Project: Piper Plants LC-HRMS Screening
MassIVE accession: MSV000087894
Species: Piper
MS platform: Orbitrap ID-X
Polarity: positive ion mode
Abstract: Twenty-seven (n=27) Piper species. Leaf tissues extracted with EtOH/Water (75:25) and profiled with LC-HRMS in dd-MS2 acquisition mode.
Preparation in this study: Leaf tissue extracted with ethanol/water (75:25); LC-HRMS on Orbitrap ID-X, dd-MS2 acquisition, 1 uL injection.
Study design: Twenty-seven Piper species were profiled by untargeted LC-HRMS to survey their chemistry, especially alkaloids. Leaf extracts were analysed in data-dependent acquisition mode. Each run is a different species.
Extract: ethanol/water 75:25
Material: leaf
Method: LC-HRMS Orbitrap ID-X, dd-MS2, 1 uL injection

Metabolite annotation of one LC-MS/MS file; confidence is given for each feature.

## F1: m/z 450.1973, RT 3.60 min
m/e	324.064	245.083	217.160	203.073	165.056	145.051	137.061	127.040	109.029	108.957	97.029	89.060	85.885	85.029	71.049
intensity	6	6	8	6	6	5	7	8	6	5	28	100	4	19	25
ann	-	-	-	-	-	-	C8H9O2+	C6H7O3+	C6H5O2+	-	C5H5O2+	C4H9O2+	-	C4H5O2+	C4H7O+
Interpretation: C19H32NO11+; most likely C19H28O11 as [M+NH4]+. No structure assigned. (p = 0.98)

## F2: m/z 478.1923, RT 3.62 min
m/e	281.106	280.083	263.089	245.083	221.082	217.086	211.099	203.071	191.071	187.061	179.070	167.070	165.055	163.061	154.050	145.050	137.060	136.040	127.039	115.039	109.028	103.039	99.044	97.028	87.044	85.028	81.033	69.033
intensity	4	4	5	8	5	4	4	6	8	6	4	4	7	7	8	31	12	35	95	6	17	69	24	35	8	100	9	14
ann	-	-	-	-	-	C13H13O3+	-	C12H11O3+	C11H11O3+	C8H11O5+	-	-	C9H9O3+	C6H11O5+	C7H8NO3+	C6H9O4+	C8H9O2+	-	C6H7O3+	C5H7O3+	C6H5O2+	C4H7O3+	C5H7O2+	C5H5O2+	C4H7O2+	C4H5O2+	C5H5O+	C4H5O+
Interpretation: The ion is C20H32NO12+. (p = 1.00)

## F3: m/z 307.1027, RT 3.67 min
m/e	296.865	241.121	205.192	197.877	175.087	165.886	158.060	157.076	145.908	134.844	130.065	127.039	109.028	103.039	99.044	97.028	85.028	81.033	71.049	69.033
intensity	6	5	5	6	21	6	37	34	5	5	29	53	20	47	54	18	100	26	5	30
ann	-	-	-	-	-	-	-	-	-	-	-	C6H7O3+	C6H5O2+	C4H7O3+	C5H7O2+	C5H5O2+	C4H5O2+	C5H5O+	C4H7O+	C4H5O+
Interpretation: The ion is C12H19O9+. (p = 1.00).
Candidates, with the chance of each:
- CC(O)(CC(=O)O)CC(=O)OCC1OC(O)C(O)C(O)C1O as [M+H-H2O]+, p=0.30
- OCC1=CC(O)C(O)C(OC2C(CO)OC(O)C(O)C2O)O1 as [M+H-H2O]+, p=0.04
- CC(=O)OCC1OC(OC2COC(=O)C2)C(O)C(O)C1O as [M+H]+ (in silico), p=0.04
- none of these, p=0.62

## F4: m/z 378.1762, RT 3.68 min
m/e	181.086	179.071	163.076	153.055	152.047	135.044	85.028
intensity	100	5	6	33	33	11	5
ann	C10H13O3+	C10H11O3+	C10H11O2+	C8H9O3+	C8H8O3+•	C8H7O2+	C4H5O2+
Interpretation: C16H28NO9+; most likely C16H24O9 as [M+NH4]+. No structure assigned. (p = 0.99)

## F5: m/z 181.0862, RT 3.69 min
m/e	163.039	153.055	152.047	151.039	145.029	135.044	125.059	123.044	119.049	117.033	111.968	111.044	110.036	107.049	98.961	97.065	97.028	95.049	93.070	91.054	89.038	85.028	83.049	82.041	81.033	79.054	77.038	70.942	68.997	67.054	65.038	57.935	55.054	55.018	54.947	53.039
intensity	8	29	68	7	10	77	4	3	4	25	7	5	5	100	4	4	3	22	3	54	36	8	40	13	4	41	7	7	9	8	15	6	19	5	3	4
ann	-	C8H9O3+ (C2H4 lost)	C8H8O3+•	C8H7O3+ (C2H6 lost)	-	C8H7O2+ (C2H6O lost)	C7H9O2+ (C3H4O lost)	-	-	C8H5O+ (C2H8O2 lost)	-	C6H7O2+ (C4H6O lost)	-	C7H7O+ (C3H6O2 lost)	-	-	-	C6H7O+ (C4H6O2 lost)	-	C7H7+ (C3H6O3 lost)	C7H5+ (C3H8O3 lost)	C4H5O2+ (C6H8O lost)	C5H7O+ (C5H6O2 lost)	-	C5H5O+	C6H7+	C6H5+	-	C3HO2+	C5H7+	C5H5+	-	C4H7+	C3H3O+	-	-
Interpretation: C10H13O3+; most likely C10H12O3 as [M+H]+. No structure assigned. (p = 0.94)

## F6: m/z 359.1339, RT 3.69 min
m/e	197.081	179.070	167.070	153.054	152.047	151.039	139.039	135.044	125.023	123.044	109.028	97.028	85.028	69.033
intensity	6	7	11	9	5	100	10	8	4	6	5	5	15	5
ann	C10H13O4+	C10H11O3+	C9H11O3+	C8H9O3+	-	C8H7O3+	C7H7O3+	C8H7O2+	C6H5O3+	C7H7O2+	C6H5O2+	C5H5O2+	C4H5O2+	C4H5O+
Interpretation: C16H23O9+; most likely C16H22O9 as [M+H]+. No structure assigned. (p = 0.80).
Candidates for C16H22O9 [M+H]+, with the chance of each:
- sweroside, C=CC1C(OC2OC(CO)C(O)C(O)C2O)OC=C2C(=O)OCCC21, p=0.38
- none of these, p=0.62

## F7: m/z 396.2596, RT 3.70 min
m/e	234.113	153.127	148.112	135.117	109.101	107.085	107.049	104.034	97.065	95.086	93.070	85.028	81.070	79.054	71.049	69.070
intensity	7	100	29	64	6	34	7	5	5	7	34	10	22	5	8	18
ann	-	C10H17O+	-	C10H15+	C8H13+	C8H11+	C7H7O+	-	C6H9O+	C7H11+	C7H9+	C4H5O2+	C6H9+	C6H7+	C4H7O+	C5H9+
Interpretation: The ion is C18H38NO8+. (p = 0.91)

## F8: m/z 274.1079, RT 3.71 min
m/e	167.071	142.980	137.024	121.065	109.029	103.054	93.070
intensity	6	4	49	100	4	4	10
ann	-	-	C7H5O3+	C8H9O+	-	C8H7+	C7H9+
Interpretation: The ion is C15H16NO4+. (p = 1.00)

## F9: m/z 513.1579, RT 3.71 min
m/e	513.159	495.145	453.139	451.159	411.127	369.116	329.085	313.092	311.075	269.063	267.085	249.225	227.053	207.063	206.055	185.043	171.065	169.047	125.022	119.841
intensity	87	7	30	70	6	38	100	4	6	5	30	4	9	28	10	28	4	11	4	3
ann	precursor	C21H28NaO12+ (H2O lost)	C21H25O11+ (H5NaO2 lost)	-	C19H23O10+	C15H22NaO9+	C12H18NaO9+	C14H17O8+	C14H15O8+	C10H14NaO7+	C11H16NaO6+	-	C8H12NaO6+	C9H12NaO4+	C9H11NaO4+•	C6H10NaO5+	-	C6H10NaO4+	C4H6NaO3+	-
Interpretation: C21H30NaO13+; most likely C21H30O13 as [M+Na]+. No structure assigned. (p = 0.96).
Candidates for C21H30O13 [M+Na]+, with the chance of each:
- COc1cc(CO)cc(OC)c1OC1OC(COC(=O)CC(C)(O)CC(=O)O)C(O)C(O)C1O (in silico), p=0.15
- COc1cc(OC2OC(COC(=O)CC(C)(O)CC(=O)O)C(O)C(O)C2O)cc(OC)c1OC (in silico), p=0.06
- none of these, p=0.79

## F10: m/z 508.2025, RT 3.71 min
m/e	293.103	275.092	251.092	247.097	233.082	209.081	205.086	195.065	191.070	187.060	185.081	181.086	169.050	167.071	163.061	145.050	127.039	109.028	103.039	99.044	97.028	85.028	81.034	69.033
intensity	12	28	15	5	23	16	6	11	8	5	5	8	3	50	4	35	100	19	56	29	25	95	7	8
ann	-	C15H15O5+	C13H15O5+	C14H15O4+	C13H13O4+	C11H13O4+	C12H13O3+	C10H11O4+	C11H11O3+	C8H11O5+	C9H13O4+	C10H13O3+	-	C9H11O3+	C6H11O5+	C6H9O4+	C6H7O3+	C6H5O2+	C4H7O3+	C5H7O2+	C5H5O2+	C4H5O2+	C5H5O+	C4H5O+
Interpretation: C21H34NO13+; most likely C21H30O13 as [M+NH4]+. No structure assigned. (p = 0.96).
Candidates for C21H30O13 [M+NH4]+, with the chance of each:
- COc1cc(OC2OC(COC(=O)CC(C)(O)CC(=O)O)C(O)C(O)C2O)cc(OC)c1OC (in silico), p=0.11
- none of these, p=0.89

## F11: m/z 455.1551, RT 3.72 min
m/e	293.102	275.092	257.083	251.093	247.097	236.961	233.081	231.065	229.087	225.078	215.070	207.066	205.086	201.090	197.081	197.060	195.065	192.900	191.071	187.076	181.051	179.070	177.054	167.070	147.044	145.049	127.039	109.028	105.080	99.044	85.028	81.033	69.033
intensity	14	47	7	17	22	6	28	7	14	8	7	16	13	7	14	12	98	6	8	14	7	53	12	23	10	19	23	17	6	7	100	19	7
ann	C15H17O6+	C15H15O5+	-	-	C14H15O4+	-	C13H13O4+	C13H11O4+	C14H13O3+	-	C13H11O3+	C11H11O4+	C12H13O3+	C13H13O2+	C10H13O4+	C13H9O2+	C10H11O4+	-	C11H11O3+	C12H11O2+	-	C10H11O3+	C10H9O3+	C9H11O3+	C9H7O2+	C6H9O4+	C6H7O3+	C6H5O2+	-	C5H7O2+	C4H5O2+	C5H5O+	C4H5O+
Interpretation: Best ion formula, uncertain: C21H27O11+. (p = 0.80)

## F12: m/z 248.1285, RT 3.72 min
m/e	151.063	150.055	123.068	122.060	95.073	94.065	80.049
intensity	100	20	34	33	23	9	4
ann	C8H9NO2+•	C8H8NO2+ (C6H10O lost)	C7H9NO+•	C7H8NO+	-	C6H8N+	C5H6N+
Interpretation: C14H18NO3+; most likely C14H17NO3 as [M+H]+. No structure assigned. (p = 0.86).
Candidates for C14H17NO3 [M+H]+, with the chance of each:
- Cc1ncc2c(c1O)C(C1CCCCC1=O)OC2, p=0.28
- C#CCOc1c(C)ncc2c1COC(C)(C)OC2, p=0.05
- none of these, p=0.67

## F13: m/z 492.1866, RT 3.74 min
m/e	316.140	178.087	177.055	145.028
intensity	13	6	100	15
ann	C14H22NO7+	C10H12NO2+	C10H9O3+	C9H5O2+
Interpretation: C24H30NO10+; most likely C24H29NO10 as [M+H]+. No structure assigned. (p = 0.93)

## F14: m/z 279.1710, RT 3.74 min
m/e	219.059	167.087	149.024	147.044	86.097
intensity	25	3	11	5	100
ann	-	-	-	C9H7O2+	C5H12N+
Interpretation: C15H23N2O3+; most likely C15H22N2O3 as [M+H]+. No structure assigned. (p = 0.98).
Candidates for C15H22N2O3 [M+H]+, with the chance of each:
- H-Ile-Phe, CCC(C)C(N)C(=O)NC(Cc1ccccc1)C(=O)O, p=0.21
- H-Leu-Phe-OH, CC(C)CC(N)C(=O)NC(Cc1ccccc1)C(=O)O, p=0.05
- none of these, p=0.74

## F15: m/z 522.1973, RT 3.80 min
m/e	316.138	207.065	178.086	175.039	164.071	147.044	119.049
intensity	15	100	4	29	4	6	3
ann	C14H22NO7+	C11H11O4+	-	C10H7O3+	-	C9H7O2+	-
Interpretation: C25H32NO11+; most likely C25H31NO11 as [M+H]+. No structure assigned. (p = 0.96)

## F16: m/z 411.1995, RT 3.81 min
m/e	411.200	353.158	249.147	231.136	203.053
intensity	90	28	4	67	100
ann	precursor	C16H26NaO7+ (C3H6O lost)	-	C13H20NaO2+	C6H12NaO6+
Interpretation: C19H32NaO8+; most likely C19H32O8 as [M+Na]+. No structure assigned. (p = 0.98).
Candidates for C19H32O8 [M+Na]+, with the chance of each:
- CC(=O)CC(O)C1=C(C)CC(OC2OC(CO)C(O)C(O)C2O)CC1(C)C (in silico), p=0.06
- CC(=O)CCC1=C(C)C(OC2OC(CO)C(O)C(O)C2O)C(O)CC1(C)C, p=0.03
- Rehmaionoside C, CC(=O)C=CC1(O)C(C)(C)CCCC1(C)OC1OC(CO)C(O)C(O)C1O, p=0.03
- none of these, p=0.88

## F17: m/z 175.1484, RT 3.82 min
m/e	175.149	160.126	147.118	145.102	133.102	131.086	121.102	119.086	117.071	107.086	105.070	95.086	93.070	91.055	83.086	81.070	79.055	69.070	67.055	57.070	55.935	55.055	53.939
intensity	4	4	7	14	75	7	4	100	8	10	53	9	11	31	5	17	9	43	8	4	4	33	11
ann	precursor	-	C11H15+ (C2H4 lost)	C11H13+ (C2H6 lost)	-	C10H11+ (C3H8 lost)	-	C9H11+ (C4H8 lost)	C9H9+ (C4H10 lost)	C8H11+ (C5H8 lost)	C8H9+ (C5H10 lost)	C7H11+ (C6H8 lost)	C7H9+ (C6H10 lost)	C7H7+ (C6H12 lost)	C6H11+ (C7H8 lost)	C6H9+ (C7H10 lost)	C6H7+ (C7H12 lost)	C5H9+	C5H7+	-	-	C4H7+	-
Interpretation: The ion is C13H19+. (p = 1.00).
Candidates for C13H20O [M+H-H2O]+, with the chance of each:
- 2,5,5-trimethyl-1,3,6,7-tetrahydronaphthalen-2-ol, CC1(O)CC=C2C(=CCCC2(C)C)C1, p=0.12
- CC1=CC2=CC(O)CC(C)(C)C2CC1 (in silico), p=0.03
- none of these, p=0.85

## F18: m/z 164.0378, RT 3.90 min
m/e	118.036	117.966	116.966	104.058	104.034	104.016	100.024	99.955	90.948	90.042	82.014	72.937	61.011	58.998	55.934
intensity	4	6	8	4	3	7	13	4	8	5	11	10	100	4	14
ann	-	-	-	-	-	C3H6NOS+ (C2H4O2 lost)	-	-	-	-	-	-	C2H5S+	-	-
Interpretation: The ion is C5H10NO3S+. (p = 0.96)
